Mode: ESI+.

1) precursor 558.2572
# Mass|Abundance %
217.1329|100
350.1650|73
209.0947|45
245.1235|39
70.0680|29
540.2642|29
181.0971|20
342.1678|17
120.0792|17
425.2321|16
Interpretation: Likely formula C27H35N5O8 ([M+H]+, ion C27H36N5O8+). Likely class: Polypeptides. RT = 662 s.
Fragment ions: 181.0971 C9H13N2O2+ | 209.0947 C13H11N3+• | 217.1329 C13H17N2O+ | 245.1235 C9H17N4O4+ | 342.1678 C15H24N3O6+ | 350.1650 C24H20N3+
Ranked candidates for C27H35N5O8 [M+H]+: 0.10 O=C1CCC(C(=O)N2CCCC2C(=O)N2CCCC2C(=O)NC(Cc2ccccc2)C(=O)NC(CO)C(=O)O)N1 (in silico) | 0.90 none of these

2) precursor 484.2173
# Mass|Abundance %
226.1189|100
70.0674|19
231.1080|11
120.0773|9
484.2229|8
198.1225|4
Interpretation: Ion formula C24H30N5O6+; adduct and structure open. This ion alone may not settle the call. RT = 663 s.
Fragment ions: 120.0773 C3H10N3O2+ | 226.1189 C10H16N3O3+ | 231.1080 C8H15N4O4+ | 484.2229 precursor

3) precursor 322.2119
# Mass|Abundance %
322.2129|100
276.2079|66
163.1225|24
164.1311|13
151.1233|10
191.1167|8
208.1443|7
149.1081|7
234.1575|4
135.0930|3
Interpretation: Ion formula C17H28N3O3+; adduct and structure open. RT = 665 s.
Fragment ions: 135.0930 C8H11N2+ | 149.1081 C9H13N2+ | 151.1233 C9H15N2+ | 163.1225 C10H15N2+ | 164.1311 C10H16N2+• | 208.1443 C11H18N3O+ | 276.2079 C16H26N3O+ (CH2O2 lost) | 322.2129 precursor

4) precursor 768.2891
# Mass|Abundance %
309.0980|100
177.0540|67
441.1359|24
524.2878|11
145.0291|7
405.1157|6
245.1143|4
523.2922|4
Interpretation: Ion formula C32H50NO20+; adduct and structure open. RT = 666 s.
Fragment ions: 145.0291 C9H5O2+ | 177.0540 C10H9O3+ | 309.0980 C15H17O7+ | 523.2922 C28H43O9+ | 524.2878 C27H42NO9+

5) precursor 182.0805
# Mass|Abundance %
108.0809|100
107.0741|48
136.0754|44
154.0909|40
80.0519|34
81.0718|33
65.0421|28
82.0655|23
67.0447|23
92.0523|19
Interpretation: Ion formula C9H12NO3+; adduct and structure open. RT = 666 s.
Fragment ions: 82.0655 C5H8N+ | 107.0741 C7H9N+• | 108.0809 C7H10N+ (C2H2O3 lost) | 136.0754 C8H10NO+ (CH2O2 lost)

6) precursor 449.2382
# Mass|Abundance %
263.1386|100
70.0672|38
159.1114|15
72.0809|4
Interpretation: Likely formula C22H32N4O6 ([M+H]+, ion C22H33N4O6+). RT = 667 s.
Fragment ions: 72.0809 C4H10N+ | 263.1386 C14H19N2O3+
Ranked candidates for C22H32N4O6 [M+H]+: 0.21 CC(C)C(NC(=O)C(N)CO)C(=O)N1CCCC1C(=O)NC(Cc1ccccc1)C(=O)O (in silico) | 0.79 none of these

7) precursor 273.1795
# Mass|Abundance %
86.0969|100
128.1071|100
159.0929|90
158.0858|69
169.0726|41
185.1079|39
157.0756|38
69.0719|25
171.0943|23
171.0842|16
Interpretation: Likely formula C13H24N2O4 ([M+H]+, ion C13H25N2O4+). RT = 667 s.
Fragment ions: 86.0969 C5H12N+ | 128.1071 C7H14NO+ | 157.0756 C10H9N2+ | 159.0929 C10H11N2+ | 169.0726 C8H11NO3+• | 185.1079 C12H13N2+ (CH12O4 lost)

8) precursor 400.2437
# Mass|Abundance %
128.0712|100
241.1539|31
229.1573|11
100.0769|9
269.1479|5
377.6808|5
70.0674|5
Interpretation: Likely formula C19H33N3O6 ([M+H]+, ion C19H34N3O6+). RT = 668 s.
Fragment ions: 100.0769 C5H10NO+ | 128.0712 C6H10NO2+ | 241.1539 C12H21N2O3+

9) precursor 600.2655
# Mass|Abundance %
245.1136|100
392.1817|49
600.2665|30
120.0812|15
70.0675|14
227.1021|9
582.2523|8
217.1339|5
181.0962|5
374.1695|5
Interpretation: Likely formula C29H37N5O9 ([M+H]+, ion C29H38N5O9+). RT = 674 s.
Fragment ions: 120.0812 C8H10N+ | 217.1339 C13H17N2O+ | 227.1021 C10H15N2O4+ | 245.1136 C10H17N2O5+ | 392.1817 C19H26N3O6+ | 600.2665 precursor
Ranked candidates for C29H37N5O9 [M+H]+: 0.15 O=C(O)CCC(NC(=O)C1CCCN1C(=O)C(Cc1ccccc1)NC(=O)C1CCCN1C(=O)C1CCC(=O)N1)C(=O)O (in silico) | 0.85 none of these

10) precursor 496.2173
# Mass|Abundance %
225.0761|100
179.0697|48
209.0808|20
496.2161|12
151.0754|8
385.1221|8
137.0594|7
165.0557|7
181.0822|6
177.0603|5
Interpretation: Likely formula C24H30O10 ([M+NH4]+, ion C24H34NO10+). RT = 676 s.
Fragment ions: 137.0594 C8H9O2+ | 151.0754 C9H11O2+ | 165.0557 C9H9O3+ | 179.0697 C10H11O3+ | 209.0808 C11H13O4+ | 225.0761 C11H13O5+ | 496.2161 precursor

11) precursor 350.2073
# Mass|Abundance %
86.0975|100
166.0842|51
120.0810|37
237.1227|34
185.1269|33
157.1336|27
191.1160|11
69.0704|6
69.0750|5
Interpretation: Likely formula C18H27N3O4 ([M+H]+, ion C18H28N3O4+). RT = 677 s.
Fragment ions: 69.0704 C5H9+ | 86.0975 C5H12N+ | 120.0810 C8H10N+ | 157.1336 C8H17N2O+ | 237.1227 C12H17N2O3+
Ranked candidates for C18H27N3O4 [M+H]+: 0.62 Ile-Ala-Phe, CCC(C)C(N)C(=O)NC(C)C(=O)NC(Cc1ccccc1)C(=O)O | 0.06 Leu-Ala-Phe, CC(C)CC(N)C(=O)NC(C)C(=O)NC(Cc1ccccc1)C(=O)O | 0.32 none of these

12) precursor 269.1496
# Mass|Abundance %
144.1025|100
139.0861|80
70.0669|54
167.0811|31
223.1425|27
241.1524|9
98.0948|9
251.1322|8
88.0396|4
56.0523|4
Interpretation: Unknown. RT = 680 s

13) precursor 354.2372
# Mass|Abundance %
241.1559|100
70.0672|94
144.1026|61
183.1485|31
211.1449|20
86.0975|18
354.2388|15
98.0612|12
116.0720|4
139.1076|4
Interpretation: Likely formula C18H31N3O4 ([M+H]+, ion C18H32N3O4+). RT = 682 s.
Fragment ions: 86.0975 C5H12N+ | 98.0612 C5H8NO+ | 144.1026 C7H14NO2+ | 183.1485 C10H19N2O+ | 211.1449 C11H19N2O2+ | 241.1559 C12H21N2O3+ | 354.2388 precursor

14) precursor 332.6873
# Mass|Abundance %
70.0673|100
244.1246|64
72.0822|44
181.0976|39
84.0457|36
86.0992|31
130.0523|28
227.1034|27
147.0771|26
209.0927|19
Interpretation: Unassigned. RT = 683 s

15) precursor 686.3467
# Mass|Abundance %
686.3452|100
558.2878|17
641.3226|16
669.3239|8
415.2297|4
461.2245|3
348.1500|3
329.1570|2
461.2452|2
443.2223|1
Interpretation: Likely formula C31H49N7O9 ([M+Na]+, ion C31H49N7NaO9+). RT = 683 s.
Fragment ions: 669.3239 C31H46N6NaO9+ (NH3 lost) | 686.3452 precursor

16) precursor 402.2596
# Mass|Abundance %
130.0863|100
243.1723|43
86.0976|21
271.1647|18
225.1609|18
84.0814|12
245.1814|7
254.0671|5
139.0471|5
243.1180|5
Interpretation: Likely formula C19H35N3O6 ([M+H]+, ion C19H36N3O6+). RT = 685 s.
Fragment ions: 84.0814 C5H10N+ | 86.0976 C5H12N+ | 130.0863 C6H12NO2+ | 225.1609 C12H21N2O2+ | 243.1723 C12H23N2O3+ | 271.1647 C13H23N2O4+

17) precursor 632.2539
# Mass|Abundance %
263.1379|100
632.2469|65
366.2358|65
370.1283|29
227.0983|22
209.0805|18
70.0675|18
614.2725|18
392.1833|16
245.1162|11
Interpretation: No confident match or formula. RT = 686 s

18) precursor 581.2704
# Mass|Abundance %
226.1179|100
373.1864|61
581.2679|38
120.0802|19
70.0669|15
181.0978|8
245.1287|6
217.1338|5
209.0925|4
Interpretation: Likely formula C29H36N6O7 ([M+H]+, ion C29H37N6O7+). RT = 689 s.
Fragment ions: 120.0802 C8H10N+ | 181.0978 C9H13N2O2+ | 209.0925 C10H13N2O3+ | 217.1338 C13H17N2O+ | 245.1287 C14H17N2O2+ | 373.1864 C19H25N4O4+ | 581.2679 precursor

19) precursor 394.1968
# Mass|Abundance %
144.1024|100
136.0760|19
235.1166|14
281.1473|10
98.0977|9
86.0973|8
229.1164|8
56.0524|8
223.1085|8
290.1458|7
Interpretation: Likely formula C19H27N3O6 ([M+H]+, ion C19H28N3O6+). Likely class: Polypeptides. RT = 692 s.
Fragment ions: 86.0973 C5H12N+ | 98.0977 C6H12N+ | 136.0760 C8H10NO+ | 144.1024 C7H14NO2+ | 223.1085 C11H15N2O3+

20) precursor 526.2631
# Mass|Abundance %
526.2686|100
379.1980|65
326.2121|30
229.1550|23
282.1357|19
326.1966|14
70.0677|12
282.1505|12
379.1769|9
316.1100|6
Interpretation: Likely formula C25H37N5O6 ([M+Na]+, ion C25H37N5NaO6+). This ion alone may not settle the call. RT = 695 s.
Fragment ions: 229.1550 C11H21N2O3+ | 282.1505 C18H20NO2+ | 326.2121 C21H28NO2+ | 526.2686 precursor

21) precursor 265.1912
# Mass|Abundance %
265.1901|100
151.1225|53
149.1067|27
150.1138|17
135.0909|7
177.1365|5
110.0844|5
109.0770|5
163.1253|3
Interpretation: Ion formula C15H25N2O2+; adduct and structure open. Likely class: Carboxylic acids and derivatives. RT = 700 s.
Fragment ions: 109.0770 C6H9N2+ | 135.0909 C8H11N2+ | 149.1067 C9H13N2+ | 151.1225 C9H15N2+ | 265.1901 precursor

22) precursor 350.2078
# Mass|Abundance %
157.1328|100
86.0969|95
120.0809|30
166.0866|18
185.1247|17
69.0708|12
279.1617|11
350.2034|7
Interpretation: Likely formula C18H27N3O4 ([M+H]+, ion C18H28N3O4+). RT = 701 s.
Fragment ions: 69.0708 C5H9+ | 86.0969 C5H12N+ | 120.0809 C8H10N+ | 157.1328 C8H17N2O+ | 166.0866 C9H12NO2+
Ranked candidates for C18H27N3O4 [M+H]+: 0.61 Ile-Ala-Phe, CCC(C)C(N)C(=O)NC(C)C(=O)NC(Cc1ccccc1)C(=O)O | 0.06 Leu-Ala-Phe, CC(C)CC(N)C(=O)NC(C)C(=O)NC(Cc1ccccc1)C(=O)O | 0.33 none of these

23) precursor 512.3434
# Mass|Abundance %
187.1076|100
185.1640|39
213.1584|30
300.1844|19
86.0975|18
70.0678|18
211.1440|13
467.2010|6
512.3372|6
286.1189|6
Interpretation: Likely formula C25H45N5O6 ([M+H]+, ion C25H46N5O6+). Likely class: Polypeptides. RT = 701 s.
Fragment ions: 86.0975 C5H12N+ | 187.1076 C8H15N2O3+ | 211.1440 C11H19N2O2+

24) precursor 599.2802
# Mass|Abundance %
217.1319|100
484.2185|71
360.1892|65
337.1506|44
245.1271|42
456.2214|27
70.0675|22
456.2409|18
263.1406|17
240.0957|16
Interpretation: Likely formula C29H38N6O8 ([M+H]+, ion C29H39N6O8+). Likely class: Polypeptides. RT = 702 s.
Fragment ions: 263.1406 C14H19N2O3+ | 337.1506 C15H21N4O5+ | 360.1892 C14H26N5O6+ | 456.2214 C20H32N4O8+• | 484.2185 C24H30N5O6+
Ranked candidates for C29H38N6O8 [M+H]+: 0.18 NC(=O)CCC(NC(=O)C1CCC(=O)N1)C(=O)N1CCCC1C(=O)NC(Cc1ccccc1)C(=O)N1CCCC1C(=O)O (in silico) | 0.82 none of these

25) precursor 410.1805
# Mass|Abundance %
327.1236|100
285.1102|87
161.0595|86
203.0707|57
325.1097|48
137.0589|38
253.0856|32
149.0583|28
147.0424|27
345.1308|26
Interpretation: Likely formula C20H24O8 ([M+NH4]+, ion C20H28NO8+). RT = 703 s.
Fragment ions: 137.0589 C8H9O2+ | 161.0595 C10H9O2+ | 203.0707 C12H11O3+ | 325.1097 C19H17O5+ (CH11NO3 lost) | 327.1236 C19H19O5+ (CH9NO3 lost)

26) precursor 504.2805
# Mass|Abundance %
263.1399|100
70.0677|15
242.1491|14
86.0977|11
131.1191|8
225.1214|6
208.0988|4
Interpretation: Ion formula C25H38N5O6+; adduct and structure open. RT = 703 s.
Fragment ions: 131.1191 C6H15N2O+ | 242.1491 C11H20N3O3+ | 263.1399 C14H19N2O3+

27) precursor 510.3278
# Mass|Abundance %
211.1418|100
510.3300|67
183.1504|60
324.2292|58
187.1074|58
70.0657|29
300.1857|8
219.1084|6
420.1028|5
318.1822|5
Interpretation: Likely formula C25H43N5O6 ([M+H]+, ion C25H44N5O6+). RT = 709 s.
Fragment ions: 70.0657 C4H8N+ | 183.1504 C10H19N2O+ | 187.1074 C8H15N2O3+ | 211.1418 C6H19N4O4+ | 219.1084 C7H15N4O4+ | 318.1822 C17H24N3O3+ | 324.2292 C17H30N3O3+ | 510.3300 precursor

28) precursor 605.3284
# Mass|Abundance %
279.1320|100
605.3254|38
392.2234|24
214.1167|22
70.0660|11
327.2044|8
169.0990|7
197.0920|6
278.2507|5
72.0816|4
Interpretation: Likely formula C29H44N6O8 ([M+H]+, ion C29H45N6O8+). Likely class: Polypeptides. RT = 713 s.
Fragment ions: 70.0660 C4H8N+ | 72.0816 C4H10N+ | 197.0920 C9H13N2O3+ | 214.1167 C7H14N6O2+• | 327.2044 C15H27N4O4+ | 392.2234 C25H30NO3+ | 605.3254 precursor

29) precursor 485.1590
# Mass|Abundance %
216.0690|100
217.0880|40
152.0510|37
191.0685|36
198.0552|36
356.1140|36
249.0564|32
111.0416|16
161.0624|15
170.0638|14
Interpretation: No confident match or formula. RT = 714 s

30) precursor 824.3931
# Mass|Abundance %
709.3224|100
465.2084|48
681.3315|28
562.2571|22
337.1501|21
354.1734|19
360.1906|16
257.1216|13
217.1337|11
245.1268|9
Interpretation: Not annotated. RT = 715 s

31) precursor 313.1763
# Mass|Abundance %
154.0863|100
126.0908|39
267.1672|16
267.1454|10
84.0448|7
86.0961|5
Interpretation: Likely formula C15H24N2O5 ([M+H]+, ion C15H25N2O5+). Likely class: Carboxylic acids and derivatives. RT = 716 s.
Fragment ions: 84.0448 C4H6NO+ | 86.0961 C5H12N+ | 126.0908 C7H12NO+ | 154.0863 C8H12NO2+ | 267.1454 C14H21NO4+•

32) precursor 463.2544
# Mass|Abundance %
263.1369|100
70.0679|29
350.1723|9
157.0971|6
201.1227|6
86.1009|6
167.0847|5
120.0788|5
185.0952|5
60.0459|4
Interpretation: Likely formula C23H34N4O6 ([M+H]+, ion C23H35N4O6+). RT = 718 s.
Fragment ions: 157.0971 C7H13N2O2+ | 201.1227 C9H17N2O3+ | 350.1723 C17H24N3O5+
Ranked candidates for C23H34N4O6 [M+H]+: 0.05 CCC(C)C(N)C(=O)NC(CO)C(=O)N1CCCC1C(=O)NC(Cc1ccccc1)C(=O)O (in silico) | 0.05 CC(C)CC(N)C(=O)NC(CO)C(=O)N1CCCC1C(=O)NC(Cc1ccccc1)C(=O)O (in silico) | 0.90 none of these

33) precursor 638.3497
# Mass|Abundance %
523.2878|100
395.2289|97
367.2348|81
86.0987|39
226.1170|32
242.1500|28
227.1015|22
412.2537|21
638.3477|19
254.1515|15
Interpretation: Likely formula C29H47N7O9 ([M+H]+, ion C29H48N7O9+). RT = 718 s.
Fragment ions: 242.1500 C11H20N3O3+ | 254.1515 C12H20N3O3+ | 638.3477 precursor

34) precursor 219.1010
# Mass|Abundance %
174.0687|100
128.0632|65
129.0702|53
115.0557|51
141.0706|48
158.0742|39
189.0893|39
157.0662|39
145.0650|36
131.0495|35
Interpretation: Ion formula C13H15O3+; adduct and structure open. RT = 720 s.
Fragment ions: 128.0632 C10H8+• | 129.0702 C10H9+ (C3H6O3 lost) | 131.0495 C9H7O+ (C4H8O2 lost) | 141.0706 C11H9+ (C2H6O3 lost) | 145.0650 C10H9O+ (C3H6O2 lost) | 174.0687 C11H10O2+•

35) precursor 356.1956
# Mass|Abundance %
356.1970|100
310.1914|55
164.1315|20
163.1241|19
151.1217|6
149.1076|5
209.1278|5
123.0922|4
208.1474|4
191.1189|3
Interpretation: Best ion formula, uncertain: C20H26N3O3+. RT = 721 s.
Fragment ions: 123.0922 C7H11N2+ | 149.1076 C9H13N2+ | 163.1241 C10H15N2+ | 164.1315 C10H16N2+• | 191.1189 C11H15N2O+ | 209.1278 C11H17N2O2+ | 310.1914 C19H24N3O+ (CH2O2 lost) | 356.1970 precursor

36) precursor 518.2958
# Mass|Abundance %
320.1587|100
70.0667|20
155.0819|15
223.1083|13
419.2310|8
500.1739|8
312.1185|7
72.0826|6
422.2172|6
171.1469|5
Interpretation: Likely formula C26H39N5O6 ([M+H]+, ion C26H40N5O6+). Likely class: Polypeptides. RT = 723 s.
Fragment ions: 155.0819 C7H11N2O2+ | 223.1083 C11H15N2O3+ | 312.1185 C13H18N3O6+ | 320.1587 C11H22N5O6+ | 419.2310 C21H31N4O5+ (C5H9NO lost)
Ranked candidates for C26H39N5O6 [M+H]+: 0.17 CC(C)C(N)C(=O)NC(C(=O)N1CCCC1C(=O)NCC(=O)NC(Cc1ccccc1)C(=O)O)C(C)C (in silico) | 0.83 none of these

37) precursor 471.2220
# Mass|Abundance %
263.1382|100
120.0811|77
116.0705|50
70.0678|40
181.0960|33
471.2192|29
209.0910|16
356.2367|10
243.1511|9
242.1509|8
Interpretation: Likely formula C24H30N4O6 ([M+H]+, ion C24H31N4O6+). Likely class: Polypeptides. RT = 726 s.
Fragment ions: 116.0705 C5H10NO2+ | 120.0811 C8H10N+ | 209.0910 C10H13N2O3+ | 242.1509 C11H20N3O3+ | 243.1511 C15H19N2O+ | 263.1382 C14H19N2O3+ | 471.2192 precursor
Ranked candidates: 0.07 O=C1CCC(C(=O)N2CCCC2C(=O)NC(Cc2ccccc2)C(=O)N2CCCC2C(=O)O)N1 as [M+H]+ (in silico) | 0.05 O=C1CCC(C(=O)N2CCCC2C(=O)N2CCCC2C(=O)NC(Cc2ccccc2)C(=O)O)N1 as [M+H]+ (in silico) | 0.03 NC(CCC(=O)O)C(=O)N1CCCC1C(=O)NC(Cc1ccccc1)C(=O)N1CCCC1C(=O)O as [M+H-H2O]+ (in silico) | 0.85 none of these

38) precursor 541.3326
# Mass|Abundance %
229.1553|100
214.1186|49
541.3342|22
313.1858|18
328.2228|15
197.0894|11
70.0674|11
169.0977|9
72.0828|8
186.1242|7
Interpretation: Likely formula C25H44N6O7 ([M+H]+, ion C25H45N6O7+). RT = 726 s.
Fragment ions: 169.0977 C8H13N2O2+ | 186.1242 C8H16N3O2+ | 197.0894 C4H13N4O5+ | 214.1186 C9H16N3O3+ | 229.1553 C11H21N2O3+ | 313.1858 C14H25N4O4+ | 328.2228 C16H30N3O4+ | 541.3342 precursor

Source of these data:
Source given for the study: vinegar
Acquired on: Agilent 5977B,  TripleTOF5600
Sample: material: commercial vinegar
Project: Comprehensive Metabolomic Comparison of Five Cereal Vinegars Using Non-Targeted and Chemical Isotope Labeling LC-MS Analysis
